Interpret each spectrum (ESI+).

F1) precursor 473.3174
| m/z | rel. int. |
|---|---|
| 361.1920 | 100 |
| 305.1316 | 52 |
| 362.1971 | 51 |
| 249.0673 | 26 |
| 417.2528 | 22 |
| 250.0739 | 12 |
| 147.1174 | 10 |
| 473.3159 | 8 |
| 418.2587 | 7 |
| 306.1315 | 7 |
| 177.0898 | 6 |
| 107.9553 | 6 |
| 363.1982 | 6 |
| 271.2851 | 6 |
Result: Ion C29H46O3P+, likely [M+H]+ of C29H45O3P; structure open. Likely class: Benzene and substituted derivatives. Eluted at 586 s.
Peak formulas, by exact mass: 147.1174 C11H15+; 305.1316 C17H22O3P+; 361.1920 C21H30O3P+; 417.2528 C25H38O3P+; 473.3159 C29H46O3P+ (precursor)
Candidates for C29H45O3P [M+H]+, with the chance of each: CC(C)(C)c1ccc(OP(C)(=O)Oc2ccc(C(C)(C)C)cc2C(C)(C)C)c(C(C)(C)C)c1 (0.25); bis(2,4-ditert-butylphenyl) methyl phosphite, COP(Oc1ccc(C(C)(C)C)cc1C(C)(C)C)Oc1ccc(C(C)(C)C)cc1C(C)(C)C (0.14); Cc1cc(C(C)(C)C)c(OP(O)Oc2ccc(C(C)(C)C)cc2C(C)(C)C)c(C(C)(C)C)c1 (0.11); other (0.50)

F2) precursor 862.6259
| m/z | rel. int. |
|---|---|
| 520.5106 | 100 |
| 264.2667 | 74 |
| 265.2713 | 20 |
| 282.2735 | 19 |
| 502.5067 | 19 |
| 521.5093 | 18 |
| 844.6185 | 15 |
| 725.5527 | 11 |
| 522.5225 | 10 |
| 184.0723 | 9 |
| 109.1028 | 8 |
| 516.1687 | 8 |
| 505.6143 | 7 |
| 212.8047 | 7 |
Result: Tentative: Hex2Cer 18:1;O2/16:0 (C46H87NO13, [M+H]+). Double-bond positions are not determined. Belongs to dihexosylceramide. Eluted at 625 s.
Peak formulas, by exact mass: 264.2667 C18H34N+; 520.5106 C34H66NO2+; 844.6185 C46H86NO12+

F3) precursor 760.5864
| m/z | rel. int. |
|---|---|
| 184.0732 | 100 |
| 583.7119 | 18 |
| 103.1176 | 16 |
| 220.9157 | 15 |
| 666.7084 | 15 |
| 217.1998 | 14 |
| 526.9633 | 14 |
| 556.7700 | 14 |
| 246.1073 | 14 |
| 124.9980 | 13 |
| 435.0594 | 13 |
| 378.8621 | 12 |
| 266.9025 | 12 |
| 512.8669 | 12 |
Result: Fragments are those of a phosphatidylcholine. Mass fits PC 34:1, C42H82NO8P, as [M+H]+. Sum composition; the individual chains are not resolved. Eluted at 813 s.
Peak formulas, by exact mass: 124.9980 C2H6O4P+; 246.1073 C7H21NO6P+

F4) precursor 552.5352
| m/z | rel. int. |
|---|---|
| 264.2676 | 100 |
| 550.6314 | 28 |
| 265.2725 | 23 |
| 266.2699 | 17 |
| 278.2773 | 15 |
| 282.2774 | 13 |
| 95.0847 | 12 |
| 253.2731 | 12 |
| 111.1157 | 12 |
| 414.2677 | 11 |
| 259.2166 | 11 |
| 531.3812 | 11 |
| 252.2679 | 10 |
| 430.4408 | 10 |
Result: [M+H]+ of Cer 18:1;O2/17:0, C35H69NO3 (rule-based lipid annotation). Double-bond positions are not determined. Eluted at 588 s.
Peak formulas, by exact mass: 95.0847 C7H11+; 111.1157 C8H15+; 252.2679 C17H34N+; 264.2676 C18H34N+; 282.2774 C18H36NO+

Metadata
Organism listed for the study: Homo sapiens
Instrument: maXis
Study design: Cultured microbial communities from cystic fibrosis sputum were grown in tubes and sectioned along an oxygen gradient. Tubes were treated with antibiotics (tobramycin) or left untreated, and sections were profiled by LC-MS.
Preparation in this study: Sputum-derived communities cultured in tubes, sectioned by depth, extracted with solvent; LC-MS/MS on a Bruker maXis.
Material: sputum culture section
Treatment: untreated
Dataset: 3D WinCF Tubes
Tags: cystic fibrosis
